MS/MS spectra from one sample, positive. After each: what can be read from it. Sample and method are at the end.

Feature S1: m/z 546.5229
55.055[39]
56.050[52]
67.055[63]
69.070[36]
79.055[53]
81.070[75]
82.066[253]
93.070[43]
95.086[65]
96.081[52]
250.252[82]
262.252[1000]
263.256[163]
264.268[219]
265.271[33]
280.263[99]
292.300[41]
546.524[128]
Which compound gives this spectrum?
Ion formula C36H68NO2+; adduct and structure open. RT 252 s.
Fragment ions: 546.524 C36H68NO2+ (precursor); 292.300 C20H38N+; 280.263 C18H34NO+; 264.268 C18H34N+; 262.252 C18H32N+; 250.252 C17H32N+; 96.081 C6H10N+; 95.086 C7H11+; 93.070 C7H9+; 82.066 C5H8N+; 81.070 C6H9+; 79.055 C6H7+; 67.055 C5H7+; 56.050 C3H6N+

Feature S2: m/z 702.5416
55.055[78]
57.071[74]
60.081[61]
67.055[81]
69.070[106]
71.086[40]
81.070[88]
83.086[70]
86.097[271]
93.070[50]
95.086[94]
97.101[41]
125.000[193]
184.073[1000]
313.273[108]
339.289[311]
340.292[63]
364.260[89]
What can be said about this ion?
Ion formula C39H77NO7P+; adduct and structure open. Likely class: Glycerophospholipids. RT 253 s.
Fragment ions: 364.260 C18H39NO4P+; 339.289 C21H39O3+; 313.273 C19H37O3+; 184.073 C5H15NO4P+; 125.000 C2H6O4P+; 97.101 C7H13+; 95.086 C7H11+; 93.070 C7H9+; 86.097 C5H12N+; 83.086 C6H11+; 81.070 C6H9+; 71.086 C5H11+; 69.070 C5H9+; 67.055 C5H7+; 60.081 C3H10N+; 57.071 C4H9+; 55.055 C4H7+

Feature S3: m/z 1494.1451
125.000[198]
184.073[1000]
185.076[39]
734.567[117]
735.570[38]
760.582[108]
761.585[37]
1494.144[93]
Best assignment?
Unassigned. RT 255 s.

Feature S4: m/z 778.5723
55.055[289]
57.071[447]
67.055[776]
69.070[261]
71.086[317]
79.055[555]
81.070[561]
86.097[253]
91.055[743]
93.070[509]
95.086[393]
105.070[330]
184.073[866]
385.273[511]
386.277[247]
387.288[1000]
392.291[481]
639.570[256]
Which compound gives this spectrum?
Ion formula C45H81NO7P+; adduct and structure open. Likely class: Glycerophospholipids. RT 255 s.
Fragment ions: 639.570 C43H75O3+; 392.291 C20H43NO4P+; 387.288 C25H39O3+; 184.073 C5H15NO4P+; 105.070 C8H9+; 95.086 C7H11+; 93.070 C7H9+; 91.055 C7H7+; 86.097 C5H12N+; 81.070 C6H9+; 79.055 C6H7+; 71.086 C5H11+; 69.070 C5H9+; 67.055 C5H7+; 57.071 C4H9+; 55.055 C4H7+

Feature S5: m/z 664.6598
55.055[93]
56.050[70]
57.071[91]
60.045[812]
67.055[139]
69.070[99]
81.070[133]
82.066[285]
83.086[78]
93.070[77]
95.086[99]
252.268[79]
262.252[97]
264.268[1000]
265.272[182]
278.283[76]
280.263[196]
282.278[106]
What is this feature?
Fragments are those of a ceramide. Mass fits Cer 18:1;O2/25:0, C43H85NO3, as [M+H]+. RT 263 s.
Fragment ions: 282.278 C18H36NO+; 280.263 C18H34NO+; 264.268 C18H34N+; 252.268 C17H34N+; 95.086 C7H11+; 93.070 C7H9+; 83.086 C6H11+; 82.066 C5H8N+; 81.070 C6H9+; 69.070 C5H9+; 67.055 C5H7+; 60.045 C2H6NO+; 57.071 C4H9+; 56.050 C3H6N+; 55.055 C4H7+

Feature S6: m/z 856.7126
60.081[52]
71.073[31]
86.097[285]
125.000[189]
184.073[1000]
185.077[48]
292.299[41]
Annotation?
ether phosphatidylcholine; PC O-42:2; C50H98NO7P; [M+H]+. RT 266 s.
Fragment ions: 184.073 C5H15NO4P+; 125.000 C2H6O4P+; 86.097 C5H12N+; 60.081 C3H10N+

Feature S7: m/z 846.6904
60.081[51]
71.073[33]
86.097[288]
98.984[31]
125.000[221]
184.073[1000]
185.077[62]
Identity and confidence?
PC 40:0, C48H96NO8P, [M+H]+; phosphatidylcholine by its class-specific fragments. RT 266 s.
Fragment ions: 184.073 C5H15NO4P+; 125.000 C2H6O4P+; 86.097 C5H12N+; 60.081 C3H10N+

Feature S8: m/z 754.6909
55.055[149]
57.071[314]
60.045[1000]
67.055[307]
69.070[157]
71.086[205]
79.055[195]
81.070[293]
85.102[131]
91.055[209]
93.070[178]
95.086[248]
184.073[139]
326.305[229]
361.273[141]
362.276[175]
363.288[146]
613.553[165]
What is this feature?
Precursor ion composition C46H92NO6+; no structure assigned. RT 266 s.
Fragment ions: 361.273 C23H37O3+; 326.305 C20H40NO2+; 184.073 C9H12O4+•; 95.086 C7H11+; 93.070 C7H9+; 91.055 C7H7+; 85.102 C6H13+; 81.070 C6H9+; 79.055 C6H7+; 71.086 C5H11+; 69.070 C5H9+; 67.055 C5H7+; 60.045 C2H6NO+; 57.071 C4H9+; 55.055 C4H7+

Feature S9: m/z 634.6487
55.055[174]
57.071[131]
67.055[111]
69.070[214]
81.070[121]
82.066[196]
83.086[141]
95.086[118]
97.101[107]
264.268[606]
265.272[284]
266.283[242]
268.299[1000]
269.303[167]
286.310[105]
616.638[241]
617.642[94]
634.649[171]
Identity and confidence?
Ion formula C42H84NO2+; adduct and structure open. RT 269 s.
Fragment ions: 634.649 C42H84NO2+ (precursor); 616.638 C42H82NO+; 286.310 C18H40NO+; 268.299 C18H38N+; 264.268 C18H34N+; 97.101 C7H13+; 95.086 C7H11+; 83.086 C6H11+; 82.066 C5H8N+; 81.070 C6H9+; 69.070 C5H9+; 67.055 C5H7+; 57.071 C4H9+; 55.055 C4H7+

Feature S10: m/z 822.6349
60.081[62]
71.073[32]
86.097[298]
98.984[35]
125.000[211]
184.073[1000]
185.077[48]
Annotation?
Level 3: PC O-40:5 | C48H88NO7P | [M+H]+. RT 275 s.
Fragment ions: 184.073 C5H15NO4P+; 125.000 C2H6O4P+; 86.097 C5H12N+; 60.081 C3H10N+

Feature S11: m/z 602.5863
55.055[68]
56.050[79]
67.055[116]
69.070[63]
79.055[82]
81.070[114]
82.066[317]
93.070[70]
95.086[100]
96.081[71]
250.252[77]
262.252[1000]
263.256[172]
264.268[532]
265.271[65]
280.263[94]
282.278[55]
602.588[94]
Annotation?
Ion formula C40H76NO2+; adduct and structure open. Likely class: Fatty Acyls. RT 288 s.
Fragment ions: 602.588 C40H76NO2+ (precursor); 282.278 C18H36NO+; 262.252 C18H32N+; 250.252 C17H32N+; 96.081 C6H10N+; 95.086 C7H11+; 93.070 C7H9+; 82.066 C5H8N+; 81.070 C6H9+; 79.055 C6H7+; 69.070 C5H9+; 67.055 C5H7+; 56.050 C3H6N+; 55.055 C4H7+

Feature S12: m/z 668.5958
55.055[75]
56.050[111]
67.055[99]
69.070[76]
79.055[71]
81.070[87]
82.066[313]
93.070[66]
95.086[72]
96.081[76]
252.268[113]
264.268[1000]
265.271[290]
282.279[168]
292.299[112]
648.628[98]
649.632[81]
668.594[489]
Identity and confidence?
[M+Na]+ of Cer 42:3;O2, C42H79NO3. This ion alone may not settle the call. RT 289 s.
Fragment ions: 668.594 C42H79NNaO3+ (precursor); 292.299 C18H39NNa+; 282.279 C18H36NO+; 252.268 C17H34N+; 96.081 C6H10N+; 95.086 C7H11+; 93.070 C7H9+; 82.066 C5H8N+; 81.070 C6H9+; 79.055 C6H7+; 69.070 C5H9+; 67.055 C5H7+; 56.050 C3H6N+; 55.055 C4H7+

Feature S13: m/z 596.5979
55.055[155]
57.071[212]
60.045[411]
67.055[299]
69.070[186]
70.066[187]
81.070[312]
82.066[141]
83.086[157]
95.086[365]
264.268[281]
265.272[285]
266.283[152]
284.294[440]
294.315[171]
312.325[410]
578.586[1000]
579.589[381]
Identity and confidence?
Likely formula C38H77NO3 ([M+H]+, ion C38H78NO3+). Likely class: Sphingolipids. RT 293 s.
Fragment ions: 578.586 C38H76NO2+; 312.325 C20H42NO+; 294.315 C20H40N+; 284.294 C18H38NO+; 266.283 C18H36N+; 264.268 C18H34N+; 95.086 C7H11+; 83.086 C6H11+; 82.066 C5H8N+; 81.070 C6H9+; 70.066 C4H8N+; 69.070 C5H9+; 67.055 C5H7+; 60.045 C2H6NO+; 57.071 C4H9+; 55.055 C4H7+

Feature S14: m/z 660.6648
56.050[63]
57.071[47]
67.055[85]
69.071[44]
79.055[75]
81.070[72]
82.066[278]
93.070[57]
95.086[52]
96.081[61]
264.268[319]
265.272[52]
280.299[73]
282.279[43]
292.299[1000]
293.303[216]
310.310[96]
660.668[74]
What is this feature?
Lipid: Cer 44:1;O2 (C44H87NO3, [M+H-H2O]+). RT 294 s.
Fragment ions: 660.668 C44H86NO2+ (precursor); 310.310 C20H40NO+; 292.299 C20H38N+; 282.279 C18H36NO+; 280.299 C19H38N+; 264.268 C18H34N+; 96.081 C6H10N+; 95.086 C7H11+; 93.070 C7H9+; 82.066 C5H8N+; 81.070 C6H9+; 79.055 C6H7+; 69.071 C5H9+; 67.055 C5H7+; 57.071 C4H9+; 56.050 C3H6N+

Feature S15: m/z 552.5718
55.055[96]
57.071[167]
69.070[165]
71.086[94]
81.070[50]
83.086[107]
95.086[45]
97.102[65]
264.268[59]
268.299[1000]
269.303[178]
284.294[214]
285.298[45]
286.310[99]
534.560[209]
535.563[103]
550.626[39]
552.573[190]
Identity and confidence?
Ion C36H74NO2+; neutral C36H73NO2, RDBE 1; structure open. RT 295 s.
Fragment ions: 552.573 C36H74NO2+ (precursor); 534.560 C36H72NO+; 286.310 C18H40NO+; 284.294 C18H38NO+; 268.299 C18H38N+; 264.268 C18H34N+; 97.102 C7H13+; 95.086 C7H11+; 83.086 C6H11+; 81.070 C6H9+; 71.086 C5H11+; 69.070 C5H9+; 57.071 C4H9+; 55.055 C4H7+

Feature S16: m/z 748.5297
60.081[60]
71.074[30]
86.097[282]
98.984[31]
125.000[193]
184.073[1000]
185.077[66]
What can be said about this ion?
Level 4: C43H75NO7P+. RT 301 s.
Fragment ions: 184.073 C5H15NO4P+; 125.000 C2H6O4P+; 86.097 C5H12N+; 60.081 C3H10N+

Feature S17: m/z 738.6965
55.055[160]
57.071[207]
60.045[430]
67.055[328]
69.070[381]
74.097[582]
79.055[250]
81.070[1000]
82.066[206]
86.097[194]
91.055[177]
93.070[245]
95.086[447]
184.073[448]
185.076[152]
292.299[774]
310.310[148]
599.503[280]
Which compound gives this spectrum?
Formula only (level 4): ion C46H92NO5+; adduct uncertain. RT 303 s.
Fragment ions: 310.310 C20H40NO+; 292.299 C20H38N+; 184.073 C9H12O4+•; 95.086 C7H11+; 93.070 C7H9+; 91.055 C7H7+; 86.097 C5H12N+; 82.066 C5H8N+; 81.070 C6H9+; 79.055 C6H7+; 74.097 C4H12N+; 69.070 C5H9+; 67.055 C5H7+; 60.045 C2H6NO+; 57.071 C4H9+; 55.055 C4H7+

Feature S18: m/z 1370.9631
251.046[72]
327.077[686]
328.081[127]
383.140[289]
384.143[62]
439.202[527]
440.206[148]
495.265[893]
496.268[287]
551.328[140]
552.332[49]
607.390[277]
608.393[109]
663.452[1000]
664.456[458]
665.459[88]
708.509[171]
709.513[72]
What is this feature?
Unknown. RT 304 s.

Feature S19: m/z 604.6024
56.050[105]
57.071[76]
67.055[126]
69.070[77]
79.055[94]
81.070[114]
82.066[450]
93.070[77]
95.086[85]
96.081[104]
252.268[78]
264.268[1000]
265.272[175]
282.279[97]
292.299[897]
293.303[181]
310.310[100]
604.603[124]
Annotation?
Ion formula C40H78NO2+; adduct and structure open. RT 306 s.
Fragment ions: 604.603 C40H78NO2+ (precursor); 310.310 C20H40NO+; 292.299 C20H38N+; 282.279 C18H36NO+; 264.268 C18H34N+; 252.268 C17H34N+; 96.081 C6H10N+; 95.086 C7H11+; 93.070 C7H9+; 82.066 C5H8N+; 81.070 C6H9+; 79.055 C6H7+; 69.070 C5H9+; 67.055 C5H7+; 57.071 C4H9+; 56.050 C3H6N+

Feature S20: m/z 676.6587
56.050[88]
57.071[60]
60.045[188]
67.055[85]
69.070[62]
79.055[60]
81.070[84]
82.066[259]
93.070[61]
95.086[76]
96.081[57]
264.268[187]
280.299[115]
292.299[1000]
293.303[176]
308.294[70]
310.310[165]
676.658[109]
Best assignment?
Likely formula C44H85NO3 ([M+H]+, ion C44H86NO3+). Likely class: Sphingolipids. RT 309 s.
Fragment ions: 676.658 C44H86NO3+ (precursor); 310.310 C20H40NO+; 308.294 C20H38NO+; 292.299 C20H38N+; 280.299 C19H38N+; 264.268 C18H34N+; 96.081 C6H10N+; 95.086 C7H11+; 93.070 C7H9+; 82.066 C5H8N+; 81.070 C6H9+; 79.055 C6H7+; 69.070 C5H9+; 67.055 C5H7+; 60.045 C2H6NO+; 57.071 C4H9+; 56.050 C3H6N+

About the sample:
Source: Mus musculus
Instrument: Q Exactive Plus
Run details: strain: C3H/HeJ; health: acute Chagas disease; treatment: infected, vehicle (water); method: C8 column, positive mode, Q Exactive Plus; time: 17 days after infection; material: oesophagus
Data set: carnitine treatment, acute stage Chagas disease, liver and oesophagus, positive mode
